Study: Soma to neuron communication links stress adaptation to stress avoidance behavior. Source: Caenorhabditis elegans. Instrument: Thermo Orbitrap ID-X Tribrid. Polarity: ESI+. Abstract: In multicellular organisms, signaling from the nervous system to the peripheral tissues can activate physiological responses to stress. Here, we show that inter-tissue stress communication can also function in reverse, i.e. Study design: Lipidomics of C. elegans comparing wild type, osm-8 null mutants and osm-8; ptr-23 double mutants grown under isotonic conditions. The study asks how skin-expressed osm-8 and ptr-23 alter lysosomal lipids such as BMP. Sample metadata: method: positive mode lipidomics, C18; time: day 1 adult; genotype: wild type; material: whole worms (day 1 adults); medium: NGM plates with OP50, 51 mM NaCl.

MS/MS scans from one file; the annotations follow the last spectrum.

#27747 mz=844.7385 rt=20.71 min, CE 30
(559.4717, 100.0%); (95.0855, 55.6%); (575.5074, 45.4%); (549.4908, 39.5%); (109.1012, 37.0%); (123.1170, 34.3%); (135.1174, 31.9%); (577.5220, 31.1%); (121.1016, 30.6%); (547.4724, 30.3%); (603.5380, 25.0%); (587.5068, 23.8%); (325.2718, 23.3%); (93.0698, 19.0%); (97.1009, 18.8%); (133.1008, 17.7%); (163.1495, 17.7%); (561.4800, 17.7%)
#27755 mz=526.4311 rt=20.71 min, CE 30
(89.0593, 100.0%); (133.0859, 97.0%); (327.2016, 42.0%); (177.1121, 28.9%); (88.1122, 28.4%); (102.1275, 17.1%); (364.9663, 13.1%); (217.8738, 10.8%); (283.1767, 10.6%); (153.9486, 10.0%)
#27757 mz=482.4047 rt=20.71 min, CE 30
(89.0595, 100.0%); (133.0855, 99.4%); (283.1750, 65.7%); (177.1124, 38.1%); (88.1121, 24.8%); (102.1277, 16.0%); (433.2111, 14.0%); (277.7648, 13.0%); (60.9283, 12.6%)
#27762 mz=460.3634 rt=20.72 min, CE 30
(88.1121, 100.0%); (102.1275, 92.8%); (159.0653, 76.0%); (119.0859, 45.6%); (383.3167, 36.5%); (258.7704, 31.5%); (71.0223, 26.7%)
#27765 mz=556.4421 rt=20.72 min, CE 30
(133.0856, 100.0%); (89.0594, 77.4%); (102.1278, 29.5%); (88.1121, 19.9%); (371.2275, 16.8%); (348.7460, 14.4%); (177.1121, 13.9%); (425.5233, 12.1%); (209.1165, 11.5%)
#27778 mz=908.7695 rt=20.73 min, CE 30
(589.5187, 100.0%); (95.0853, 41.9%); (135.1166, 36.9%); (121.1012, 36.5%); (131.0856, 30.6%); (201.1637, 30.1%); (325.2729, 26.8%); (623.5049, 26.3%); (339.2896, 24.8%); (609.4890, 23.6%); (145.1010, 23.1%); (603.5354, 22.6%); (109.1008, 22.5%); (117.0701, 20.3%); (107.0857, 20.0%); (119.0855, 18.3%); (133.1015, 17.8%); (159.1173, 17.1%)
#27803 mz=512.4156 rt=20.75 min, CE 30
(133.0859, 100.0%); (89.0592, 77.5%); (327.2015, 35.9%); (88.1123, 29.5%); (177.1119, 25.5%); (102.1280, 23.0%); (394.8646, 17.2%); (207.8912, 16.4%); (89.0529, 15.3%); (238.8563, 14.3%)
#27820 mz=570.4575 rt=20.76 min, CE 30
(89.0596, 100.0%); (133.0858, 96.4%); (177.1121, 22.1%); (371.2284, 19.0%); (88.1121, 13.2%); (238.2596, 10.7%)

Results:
27747 (844.7385): Ion C53H98NO6+, likely [M+NH4]+ of C53H94O6; structure open. Likely class: Glycerolipids. Estimated probability 0.95.
Peak assignments: 559.4717 C36H63O4+; 547.4724 C35H63O4+; 135.1174 C10H15+; 133.1008 C10H13+; 123.1170 C9H15+; 121.1016 C9H13+; 109.1012 C8H13+; 97.1009 C7H13+; 95.0855 C7H11+; 93.0698 C7H9+
27755 (526.4311): The ion is C27H60NO8+. Likely class: Organooxygen compounds. Estimated probability 0.99.
Peak assignments: 327.2016 C14H31O8+
27757 (482.4047): The ion is C25H56NO7+.
Peak assignments: 283.1750 C12H27O7+
27762 (460.3634): The ion is C25H50NO6+.
Peak assignments: 159.0653 C7H11O4+; 119.0859 C9H11+
27765 (556.4421): The ion is C28H62NO9+. Estimated probability 1.00.
Peak assignments: 371.2275 C16H35O9+; 209.1165 C12H17O3+; 177.1121 C8H17O4+; 133.0856 C6H13O3+; 89.0594 C4H9O2+
27778 (908.7695): The ion is C58H102NO6+. Likely class: Glycerolipids.
Peak assignments: 603.5354 C39H71O4+; 589.5187 C38H69O4+; 339.2896 C21H39O3+; 325.2729 C20H37O3+; 201.1637 C15H21+; 159.1173 C12H15+; 145.1010 C11H13+; 135.1166 C10H15+; 133.1015 C10H13+; 131.0856 C10H11+; 121.1012 C9H13+; 119.0855 C9H11+; 117.0701 C9H9+; 109.1008 C8H13+; 107.0857 C8H11+; 95.0853 C7H11+
27803 (512.4156): The ion is C26H58NO8+. Likely class: Organooxygen compounds.
Peak assignments: 327.2015 C14H31O8+; 177.1119 C8H17O4+; 133.0859 C6H13O3+; 89.0592 C4H9O2+
27820 (570.4575): Ion C29H64NO9+, likely [M+NH4]+ of C29H60O9; structure open. Likely class: Organooxygen compounds. Estimated probability 0.95.
Peak assignments: 177.1121 C8H17O4+; 133.0858 C6H13O3+; 89.0596 C4H9O2+
Possible structures for C29H60O9 [M+NH4]+ (probability): CCCCCCCCCCCC(C)OCCOCCOCCOCCOCCOCCOCCOCCO (26%); CCCCCCCCCCCCCOCCOCCOCCOCCOCCOCCOCCOCCO (14%); CCCCCCCCCCC(CC)OCCOCCOCCOCCOCCOCCOCCOCCO (in silico) (4%); CCCCCCC(CCCCCC)OCCOCCOCCOCCOCCOCCOCCOCCO (in silico) (3%); other (53%)
